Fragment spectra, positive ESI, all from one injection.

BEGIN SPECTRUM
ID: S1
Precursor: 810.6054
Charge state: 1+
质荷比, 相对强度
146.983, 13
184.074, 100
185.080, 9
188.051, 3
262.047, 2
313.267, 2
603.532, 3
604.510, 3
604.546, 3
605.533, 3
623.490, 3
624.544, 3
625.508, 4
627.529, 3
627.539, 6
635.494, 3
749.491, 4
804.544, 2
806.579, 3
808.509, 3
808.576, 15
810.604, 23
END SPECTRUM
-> C46H85NO8P+; most likely C46H84NO8P as [M+H]+. No structure assigned. Class: Glycerophospholipids. RT 45.5 min.

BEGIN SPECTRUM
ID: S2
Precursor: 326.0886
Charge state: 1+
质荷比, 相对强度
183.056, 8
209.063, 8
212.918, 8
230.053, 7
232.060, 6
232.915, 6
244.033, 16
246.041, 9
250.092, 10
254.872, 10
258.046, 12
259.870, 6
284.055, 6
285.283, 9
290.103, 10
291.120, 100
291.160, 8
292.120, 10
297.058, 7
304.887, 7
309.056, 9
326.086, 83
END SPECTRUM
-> Assigned ions: 309.056 C18H11ClFN2+, 258.046 C15H10ClFN+, 244.033 C14H8ClFN+. Best structure, with high confidence: Midazolam, Cc1ncc2n1-c1ccc(Cl)cc1C(c1ccccc1F)=NC2 (C18H13ClFN3, [M+H]+). RT 21.3 min.
Possible structures for C18H13ClFN3 [M+H]+ (probability): Midazolam, Cc1ncc2n1-c1ccc(Cl)cc1C(c1ccccc1F)=NC2, p=100%; not listed, p=0%

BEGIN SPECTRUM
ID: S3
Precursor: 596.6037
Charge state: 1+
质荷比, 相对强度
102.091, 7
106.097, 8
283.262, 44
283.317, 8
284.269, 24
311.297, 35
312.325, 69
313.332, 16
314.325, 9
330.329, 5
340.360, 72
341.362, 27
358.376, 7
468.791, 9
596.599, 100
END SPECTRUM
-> The ion is C38H78NO3+. Class: Fatty Acyls. RT 50.2 min.

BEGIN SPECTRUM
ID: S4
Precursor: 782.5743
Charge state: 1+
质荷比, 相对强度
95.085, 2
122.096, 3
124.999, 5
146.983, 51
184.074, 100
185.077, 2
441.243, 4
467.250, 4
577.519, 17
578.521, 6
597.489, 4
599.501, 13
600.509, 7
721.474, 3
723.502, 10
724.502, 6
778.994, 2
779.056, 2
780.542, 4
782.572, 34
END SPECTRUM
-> The ion is C42H82NNaO8P+. Class: Glycerophospholipids. RT 48.7 min.

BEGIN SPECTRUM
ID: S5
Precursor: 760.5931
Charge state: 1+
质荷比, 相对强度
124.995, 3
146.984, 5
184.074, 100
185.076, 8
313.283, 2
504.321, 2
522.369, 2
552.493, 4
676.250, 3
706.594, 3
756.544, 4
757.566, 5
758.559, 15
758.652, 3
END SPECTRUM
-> C42H83NO8P+; most likely C42H82NO8P as [M+H]+. No structure assigned. Class: Glycerophospholipids. RT 45.4 min.

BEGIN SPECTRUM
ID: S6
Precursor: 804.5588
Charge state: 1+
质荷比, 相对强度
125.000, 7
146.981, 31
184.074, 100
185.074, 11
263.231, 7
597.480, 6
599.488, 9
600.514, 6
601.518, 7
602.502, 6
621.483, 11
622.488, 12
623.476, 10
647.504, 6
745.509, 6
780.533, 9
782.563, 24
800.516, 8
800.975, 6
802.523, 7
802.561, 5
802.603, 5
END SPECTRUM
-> Lipid PC 38:7 (C46H78NO8P, [M+H]+); chains and positions are not fixed. RT 49.8 min.

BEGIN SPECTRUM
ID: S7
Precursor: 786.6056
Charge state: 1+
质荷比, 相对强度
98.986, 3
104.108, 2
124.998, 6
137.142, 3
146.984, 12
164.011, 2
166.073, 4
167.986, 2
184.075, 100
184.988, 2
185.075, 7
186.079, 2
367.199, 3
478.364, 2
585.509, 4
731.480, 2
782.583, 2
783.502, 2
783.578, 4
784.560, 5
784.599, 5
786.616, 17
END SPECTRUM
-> The ion is C44H85NO8P+. Class: Glycerophospholipids. RT 43.6 min.

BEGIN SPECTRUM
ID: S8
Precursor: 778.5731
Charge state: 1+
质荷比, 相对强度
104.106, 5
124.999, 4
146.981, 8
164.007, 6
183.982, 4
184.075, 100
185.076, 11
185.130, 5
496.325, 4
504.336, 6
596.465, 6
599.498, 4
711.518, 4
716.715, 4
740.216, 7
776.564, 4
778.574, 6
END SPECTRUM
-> Main product ions: 124.999 C2H6O4P+, 104.106 C5H14NO+. Best ion formula, uncertain: C45H81NO7P+. RT 44.4 min.

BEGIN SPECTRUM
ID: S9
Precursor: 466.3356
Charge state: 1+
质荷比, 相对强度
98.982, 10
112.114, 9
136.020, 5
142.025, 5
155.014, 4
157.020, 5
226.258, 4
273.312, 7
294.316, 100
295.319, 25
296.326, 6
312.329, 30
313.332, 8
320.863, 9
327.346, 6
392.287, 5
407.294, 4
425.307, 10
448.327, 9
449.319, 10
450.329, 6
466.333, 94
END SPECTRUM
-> Assigned ions: 425.307 C21H46O6P+, 312.329 C20H42NO+, 294.316 C20H40N+, 112.114 C7H14N+. C23H49NO6P+; most likely C23H48NO6P as [M+H]+. No structure assigned. Class: Glycerophospholipids. RT 47.1 min.
Possible structures for C23H48NO6P [M+H]+ (probability): CCCCCCCCC=CCCCCCCCCNCCOP(=O)(O)OCC(O)CO (in silico), p=9%; not listed, p=91%

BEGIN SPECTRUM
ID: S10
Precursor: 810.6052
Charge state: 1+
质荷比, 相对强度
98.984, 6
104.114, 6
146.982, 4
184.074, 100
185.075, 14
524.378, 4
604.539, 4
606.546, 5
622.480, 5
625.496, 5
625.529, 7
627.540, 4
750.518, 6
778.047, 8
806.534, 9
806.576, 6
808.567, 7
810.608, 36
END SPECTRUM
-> C46H85NO8P+; most likely C46H84NO8P as [M+H]+. No structure assigned. Class: Glycerophospholipids. RT 45.0 min.

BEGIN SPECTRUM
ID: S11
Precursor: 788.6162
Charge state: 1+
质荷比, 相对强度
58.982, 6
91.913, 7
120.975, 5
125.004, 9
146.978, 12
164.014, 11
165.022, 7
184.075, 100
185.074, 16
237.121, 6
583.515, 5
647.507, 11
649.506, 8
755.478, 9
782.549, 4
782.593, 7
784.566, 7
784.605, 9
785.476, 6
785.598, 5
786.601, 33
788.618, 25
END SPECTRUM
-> C44H87NO8P+; most likely C44H86NO8P as [M+H]+. No structure assigned. Class: Glycerophospholipids. RT 48.0 min.

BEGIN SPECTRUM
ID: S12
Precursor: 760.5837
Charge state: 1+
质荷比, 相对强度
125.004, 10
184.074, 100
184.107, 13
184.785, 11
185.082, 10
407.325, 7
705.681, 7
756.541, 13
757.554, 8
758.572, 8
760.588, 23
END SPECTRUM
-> Lipid PC 34:1 (C42H82NO8P, [M+H]+); chains and positions are not fixed. RT 42.9 min.

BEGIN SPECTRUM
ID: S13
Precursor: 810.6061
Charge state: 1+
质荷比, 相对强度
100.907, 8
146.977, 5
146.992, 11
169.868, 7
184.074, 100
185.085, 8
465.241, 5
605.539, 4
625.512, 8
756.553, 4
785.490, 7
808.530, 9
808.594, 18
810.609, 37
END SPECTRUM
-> C46H85NO8P+; most likely C46H84NO8P as [M+H]+. No structure assigned. Class: Glycerophospholipids. RT 43.4 min.

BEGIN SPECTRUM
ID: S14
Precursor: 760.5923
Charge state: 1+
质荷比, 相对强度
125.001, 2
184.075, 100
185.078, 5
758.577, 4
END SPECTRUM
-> C42H83NO8P+; most likely C42H82NO8P as [M+H]+. No structure assigned. Class: Glycerophospholipids. RT 46.5 min.

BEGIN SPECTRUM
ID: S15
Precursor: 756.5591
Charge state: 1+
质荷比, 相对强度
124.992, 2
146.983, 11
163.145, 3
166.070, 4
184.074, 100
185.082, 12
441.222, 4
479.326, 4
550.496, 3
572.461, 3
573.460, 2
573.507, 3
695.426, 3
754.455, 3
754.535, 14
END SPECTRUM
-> Lipid PC 34:3 (C42H78NO8P, [M+H]+); chains and positions are not fixed. RT 46.8 min.

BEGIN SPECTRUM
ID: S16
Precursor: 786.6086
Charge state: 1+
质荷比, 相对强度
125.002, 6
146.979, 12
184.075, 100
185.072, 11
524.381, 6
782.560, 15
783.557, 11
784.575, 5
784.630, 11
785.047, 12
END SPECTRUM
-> The ion is C44H85NO8P+. Class: Glycerophospholipids. RT 56.8 min.

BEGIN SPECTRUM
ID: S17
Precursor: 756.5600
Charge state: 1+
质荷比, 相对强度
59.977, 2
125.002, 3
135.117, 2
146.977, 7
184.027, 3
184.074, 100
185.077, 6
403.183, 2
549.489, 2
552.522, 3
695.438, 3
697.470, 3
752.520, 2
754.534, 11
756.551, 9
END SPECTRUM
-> C42H79NO8P+; most likely C42H78NO8P as [M+H]+. No structure assigned. Class: Glycerophospholipids. RT 47.1 min.

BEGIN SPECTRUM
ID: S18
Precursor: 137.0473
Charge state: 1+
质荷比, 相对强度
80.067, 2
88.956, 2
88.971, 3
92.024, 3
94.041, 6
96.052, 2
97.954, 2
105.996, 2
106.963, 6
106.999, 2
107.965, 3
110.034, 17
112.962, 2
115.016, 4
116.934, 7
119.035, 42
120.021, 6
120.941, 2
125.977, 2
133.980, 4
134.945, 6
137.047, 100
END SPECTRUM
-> C5H5N4O+; most likely C5H4N4O as [M+H]+. No structure assigned. RT 6.1 min.
Possible structures for C5H4N4O [M+H]+ (probability): Hypoxanthine, Oc1ncnc2nc[nH]c12, p=10%; Allopurinol, Oc1ncnc2n[nH]cc12, p=9%; not listed, p=81%

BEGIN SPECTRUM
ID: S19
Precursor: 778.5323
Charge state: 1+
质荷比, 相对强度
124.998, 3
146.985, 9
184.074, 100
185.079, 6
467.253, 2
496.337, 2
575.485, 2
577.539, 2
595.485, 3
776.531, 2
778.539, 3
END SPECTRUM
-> The ion is C42H78NNaO8P+. Class: Glycerophospholipids. Another ion of the same compound would help confirm this. RT 44.9 min.

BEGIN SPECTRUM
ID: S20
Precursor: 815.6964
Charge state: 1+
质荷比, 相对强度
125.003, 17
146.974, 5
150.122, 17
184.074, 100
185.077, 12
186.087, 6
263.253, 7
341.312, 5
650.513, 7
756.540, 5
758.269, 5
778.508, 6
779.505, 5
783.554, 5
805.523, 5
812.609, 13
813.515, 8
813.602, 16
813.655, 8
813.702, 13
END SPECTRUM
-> C47H96N2O6P+; most likely C47H95N2O6P as [M+H]+. No structure assigned. Class: Sphingolipids. RT 47.7 min.

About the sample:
Sample origin: Homo sapiens
Instrument: maXis
Study design: Metabolomics of human cystic fibrosis lung tissue samples analysed by mass spectrometry.
Method: maXis instrument
Clinical group: cystic fibrosis
Material: lung tissue
Project: CysticFibrosis LungTissue
